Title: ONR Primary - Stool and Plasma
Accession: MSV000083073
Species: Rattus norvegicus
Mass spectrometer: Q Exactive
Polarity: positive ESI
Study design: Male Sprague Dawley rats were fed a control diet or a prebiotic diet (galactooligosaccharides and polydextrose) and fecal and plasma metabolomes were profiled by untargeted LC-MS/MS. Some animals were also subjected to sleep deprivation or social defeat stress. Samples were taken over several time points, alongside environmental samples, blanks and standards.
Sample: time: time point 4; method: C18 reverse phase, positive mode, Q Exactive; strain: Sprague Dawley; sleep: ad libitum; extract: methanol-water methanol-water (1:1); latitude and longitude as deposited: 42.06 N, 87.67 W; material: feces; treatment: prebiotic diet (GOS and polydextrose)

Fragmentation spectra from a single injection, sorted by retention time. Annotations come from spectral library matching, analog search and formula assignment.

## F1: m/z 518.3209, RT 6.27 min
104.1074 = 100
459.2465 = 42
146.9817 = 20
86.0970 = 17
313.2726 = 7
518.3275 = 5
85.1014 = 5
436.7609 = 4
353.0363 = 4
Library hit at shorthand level: LPC 16:0 | C24H50NO7P | [M+Na]+.
Fragment ions: 85.1014: C6H13+; 86.0970: C5H12N+; 104.1074: C5H14NO+; 146.9817: C2H5NaO4P+; 518.3275: precursor

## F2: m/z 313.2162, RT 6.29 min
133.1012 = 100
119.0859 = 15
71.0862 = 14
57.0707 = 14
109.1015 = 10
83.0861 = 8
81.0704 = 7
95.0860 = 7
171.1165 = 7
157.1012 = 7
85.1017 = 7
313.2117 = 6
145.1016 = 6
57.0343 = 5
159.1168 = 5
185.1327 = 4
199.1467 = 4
Ion formula C21H29O2+; adduct and structure open.
Chance of each structure for C21H28O2 [M+H]+: CC(=O)OC1CCC2C3CCc4cc(C)ccc4C3CCC12C (0.12); CC(=O)OC1CCC2C3CCc4c(C)cccc4C3CCC12C (0.08); something else (0.80)
Fragment ions: 57.0343: C3H5O+; 57.0707: C4H9+; 71.0862: C5H11+; 81.0704: C6H9+; 83.0861: C6H11+; 85.1017: C6H13+; 95.0860: C7H11+; 109.1015: C8H13+; 119.0859: C9H11+; 133.1012: C10H13+; 145.1016: C11H13+; 157.1012: C12H13+; 159.1168: C12H15+; 171.1165: C13H15+; 185.1327: C14H17+

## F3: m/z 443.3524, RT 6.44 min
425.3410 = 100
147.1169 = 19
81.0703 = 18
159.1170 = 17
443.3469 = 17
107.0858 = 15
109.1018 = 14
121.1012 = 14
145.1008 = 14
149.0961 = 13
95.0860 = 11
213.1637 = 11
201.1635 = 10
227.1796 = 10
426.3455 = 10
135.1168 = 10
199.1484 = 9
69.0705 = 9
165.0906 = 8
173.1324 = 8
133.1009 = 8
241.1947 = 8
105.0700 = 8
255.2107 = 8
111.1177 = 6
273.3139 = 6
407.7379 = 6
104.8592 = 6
Ion formula C29H47O3+; adduct and structure open. Class: Steroids and steroid derivatives.
Fragment ions: 69.0705: C5H9+; 81.0703: C6H9+; 95.0860: C7H11+; 105.0700: C8H9+; 107.0858: C8H11+; 109.1018: C8H13+; 111.1177: C8H15+; 121.1012: C9H13+; 133.1009: C10H13+; 135.1168: C10H15+; 145.1008: C11H13+; 147.1169: C11H15+; 149.0961: C10H13O+; 159.1170: C12H15+; 165.0906: C10H13O2+; 173.1324: C13H17+; 199.1484: C15H19+; 201.1635: C15H21+; 213.1637: C16H21+; 227.1796: C17H23+; 241.1947: C18H25+; 255.2107: C19H27+; 425.3410: C29H45O2+

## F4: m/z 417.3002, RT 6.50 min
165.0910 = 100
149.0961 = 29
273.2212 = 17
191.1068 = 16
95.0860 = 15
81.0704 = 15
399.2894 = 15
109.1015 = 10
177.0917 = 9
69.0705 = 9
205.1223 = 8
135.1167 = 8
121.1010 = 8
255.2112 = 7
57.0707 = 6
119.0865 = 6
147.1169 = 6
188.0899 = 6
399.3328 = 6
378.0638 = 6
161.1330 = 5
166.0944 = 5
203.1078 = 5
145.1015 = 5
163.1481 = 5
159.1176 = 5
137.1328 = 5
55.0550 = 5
Ion formula C26H41O4+; adduct and structure open. Class: Prenol lipids.
Fragment ions: 55.0550: C4H7+; 57.0707: C4H9+; 69.0705: C5H9+; 81.0704: C6H9+; 95.0860: C7H11+; 109.1015: C8H13+; 119.0865: C9H11+; 121.1010: C9H13+; 135.1167: C10H15+; 137.1328: C10H17+; 145.1015: C11H13+; 147.1169: C11H15+; 149.0961: C10H13O+; 159.1176: C12H15+; 161.1330: C12H17+; 163.1481: C12H19+; 165.0910: C10H13O2+; 177.0917: C11H13O2+; 191.1068: C12H15O2+; 203.1078: C13H15O2+; 205.1223: C13H17O2+; 255.2112: C19H27+; 273.2212: C19H29O+; 399.2894: C26H39O3+

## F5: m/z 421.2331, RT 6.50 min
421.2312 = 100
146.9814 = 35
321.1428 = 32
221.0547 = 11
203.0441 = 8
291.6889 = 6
Likely formula C18H39O7P ([M+Na]+, ion C18H39NaO7P+). Class: Organic phosphoric acids and derivatives.
Chance of each structure for C18H39O7P [M+Na]+: Tri(butoxyethyl)phosphate, CCCCOCCOP(=O)(OCCOCCCC)OCCOCCCC (0.17); something else (0.83)
Fragment ions: 146.9814: C2H5NaO4P+; 203.0441: C6H13NaO4P+; 221.0547: C6H15NaO5P+; 321.1428: C12H27NaO6P+; 421.2312: precursor

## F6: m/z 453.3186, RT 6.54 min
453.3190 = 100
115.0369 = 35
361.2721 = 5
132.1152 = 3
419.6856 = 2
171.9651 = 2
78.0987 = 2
Ion formula C24H46NaO6+; adduct and structure open.
Fragment ions: 115.0369: C3H8NaO3+; 361.2721: C21H38NaO3+; 453.3190: precursor

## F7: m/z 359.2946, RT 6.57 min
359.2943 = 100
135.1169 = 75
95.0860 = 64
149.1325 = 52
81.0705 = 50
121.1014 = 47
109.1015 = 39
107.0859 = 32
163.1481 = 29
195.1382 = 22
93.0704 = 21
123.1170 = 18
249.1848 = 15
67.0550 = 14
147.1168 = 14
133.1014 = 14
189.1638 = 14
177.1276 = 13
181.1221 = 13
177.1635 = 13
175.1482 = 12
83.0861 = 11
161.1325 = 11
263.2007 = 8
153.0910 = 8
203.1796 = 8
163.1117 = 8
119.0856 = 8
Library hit: Lithocholic acid; C24H40O3; [M+H-H2O]+; CC(CCC(=O)O)C1CCC2C3CCC4CC(O)CCC4(C)C3CCC12C. (Lipids and lipid-like molecules > Steroids and steroid derivatives).
Fragment ions: 67.0550: C5H7+; 81.0705: C6H9+; 83.0861: C6H11+; 93.0704: C7H9+; 95.0860: C7H11+; 107.0859: C8H11+; 109.1015: C8H13+; 119.0856: C9H11+; 121.1014: C9H13+; 123.1170: C9H15+; 133.1014: C10H13+; 135.1169: C10H15+; 147.1168: C11H15+; 149.1325: C11H17+; 153.0910: C9H13O2+; 161.1325: C12H17+; 163.1117: C11H15O+; 163.1481: C12H19+; 175.1482: C13H19+; 177.1276: C12H17O+; 177.1635: C13H21+; 181.1221: C11H17O2+; 189.1638: C14H21+; 195.1382: C12H19O2+; 203.1796: C15H23+; 249.1848: C16H25O2+; 263.2007: C17H27O2+; 359.2943: precursor

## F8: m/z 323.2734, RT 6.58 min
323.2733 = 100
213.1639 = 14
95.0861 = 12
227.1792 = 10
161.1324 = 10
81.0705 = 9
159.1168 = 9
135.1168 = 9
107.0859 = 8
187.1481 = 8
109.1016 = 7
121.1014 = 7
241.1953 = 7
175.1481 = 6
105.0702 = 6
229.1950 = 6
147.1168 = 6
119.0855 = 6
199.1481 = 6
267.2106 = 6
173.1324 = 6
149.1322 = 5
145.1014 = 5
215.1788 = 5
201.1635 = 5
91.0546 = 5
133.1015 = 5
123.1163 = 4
Ion formula C24H35+; adduct and structure open.
Fragment ions: 81.0705: C6H9+; 91.0546: C7H7+; 95.0861: C7H11+; 105.0702: C8H9+; 107.0859: C8H11+; 109.1016: C8H13+; 119.0855: C9H11+; 121.1014: C9H13+; 123.1163: C9H15+; 133.1015: C10H13+; 135.1168: C10H15+; 145.1014: C11H13+; 147.1168: C11H15+; 149.1322: C11H17+; 159.1168: C12H15+; 161.1324: C12H17+; 173.1324: C13H17+; 175.1481: C13H19+; 187.1481: C14H19+; 199.1481: C15H19+; 201.1635: C15H21+; 213.1639: C16H21+; 215.1788: C16H23+; 227.1792: C17H23+; 229.1950: C17H25+; 241.1953: C18H25+; 267.2106: C20H27+; 323.2733: precursor

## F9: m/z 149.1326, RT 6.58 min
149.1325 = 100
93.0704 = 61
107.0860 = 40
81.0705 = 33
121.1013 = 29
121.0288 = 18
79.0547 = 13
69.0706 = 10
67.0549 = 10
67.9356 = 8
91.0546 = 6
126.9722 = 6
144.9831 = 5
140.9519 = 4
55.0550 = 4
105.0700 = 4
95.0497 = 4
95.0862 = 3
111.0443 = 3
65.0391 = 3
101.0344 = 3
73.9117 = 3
Ion formula C11H17+; adduct and structure open.
Fragment ions: 55.0550: C4H7+; 65.0391: C5H5+; 67.0549: C5H7+; 69.0706: C5H9+; 79.0547: C6H7+; 81.0705: C6H9+; 91.0546: C7H7+; 93.0704: C7H9+; 95.0862: C7H11+; 105.0700: C8H9+; 107.0860: C8H11+; 121.1013: C9H13+; 149.1325: precursor

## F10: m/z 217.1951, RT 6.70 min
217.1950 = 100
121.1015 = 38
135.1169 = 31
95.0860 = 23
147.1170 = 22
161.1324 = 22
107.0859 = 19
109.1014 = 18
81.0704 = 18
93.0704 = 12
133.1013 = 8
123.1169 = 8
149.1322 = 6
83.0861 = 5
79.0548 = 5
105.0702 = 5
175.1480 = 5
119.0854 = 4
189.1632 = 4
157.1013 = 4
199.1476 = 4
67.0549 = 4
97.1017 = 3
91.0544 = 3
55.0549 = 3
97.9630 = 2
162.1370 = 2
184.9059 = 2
Ion formula C16H25+; adduct and structure open.
Fragment ions: 55.0549: C4H7+; 67.0549: C5H7+; 79.0548: C6H7+; 81.0704: C6H9+; 83.0861: C6H11+; 91.0544: C7H7+; 93.0704: C7H9+; 95.0860: C7H11+; 97.1017: C7H13+; 105.0702: C8H9+; 107.0859: C8H11+; 109.1014: C8H13+; 119.0854: C9H11+; 121.1015: C9H13+; 123.1169: C9H15+; 133.1013: C10H13+; 135.1169: C10H15+; 147.1170: C11H15+; 149.1322: C11H17+; 161.1324: C12H17+; 175.1480: C13H19+; 189.1632: C14H21+; 217.1950: precursor

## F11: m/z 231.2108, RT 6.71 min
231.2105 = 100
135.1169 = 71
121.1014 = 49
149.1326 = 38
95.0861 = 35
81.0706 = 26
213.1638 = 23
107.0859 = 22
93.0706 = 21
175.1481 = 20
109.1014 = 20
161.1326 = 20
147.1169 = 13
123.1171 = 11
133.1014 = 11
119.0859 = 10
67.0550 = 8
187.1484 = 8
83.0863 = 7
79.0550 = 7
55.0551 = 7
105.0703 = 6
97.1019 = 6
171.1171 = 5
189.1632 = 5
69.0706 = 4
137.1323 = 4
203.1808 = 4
Ion formula C17H27+; adduct and structure open.
Chance of each structure for C17H28O [M+H-H2O]+: OC1(C2CCC3CCCCC3C2)C2CCCCC21 (0.11); 8-(cyclohepten-1-yl)spiro[4.5]decan-8-ol, OC1(C2=CCCCCC2)CCC2(CCCC2)CC1 (0.05); di(cycloocten-1-yl)methanol, OC(C1=CCCCCCC1)C1=CCCCCCC1 (0.04); something else (0.80)
Fragment ions: 55.0551: C4H7+; 67.0550: C5H7+; 69.0706: C5H9+; 79.0550: C6H7+; 81.0706: C6H9+; 83.0863: C6H11+; 93.0706: C7H9+; 95.0861: C7H11+; 97.1019: C7H13+; 105.0703: C8H9+; 107.0859: C8H11+; 109.1014: C8H13+; 119.0859: C9H11+; 121.1014: C9H13+; 123.1171: C9H15+; 133.1014: C10H13+; 135.1169: C10H15+; 137.1323: C10H17+; 147.1169: C11H15+; 149.1326: C11H17+; 161.1326: C12H17+; 175.1481: C13H19+; 187.1484: C14H19+; 189.1632: C14H21+; 203.1808: C15H23+; 231.2105: precursor

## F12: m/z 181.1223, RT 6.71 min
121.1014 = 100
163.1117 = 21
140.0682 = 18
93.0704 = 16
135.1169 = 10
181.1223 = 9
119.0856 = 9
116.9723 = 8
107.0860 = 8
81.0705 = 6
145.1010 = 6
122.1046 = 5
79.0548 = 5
Ion formula C11H17O2+; adduct and structure open.
Fragment ions: 79.0548: C6H7+; 81.0705: C6H9+; 93.0704: C7H9+; 107.0860: C8H11+; 119.0856: C9H11+; 121.1014: C9H13+; 135.1169: C10H15+; 145.1010: C11H13+; 163.1117: C11H15O+; 181.1223: precursor
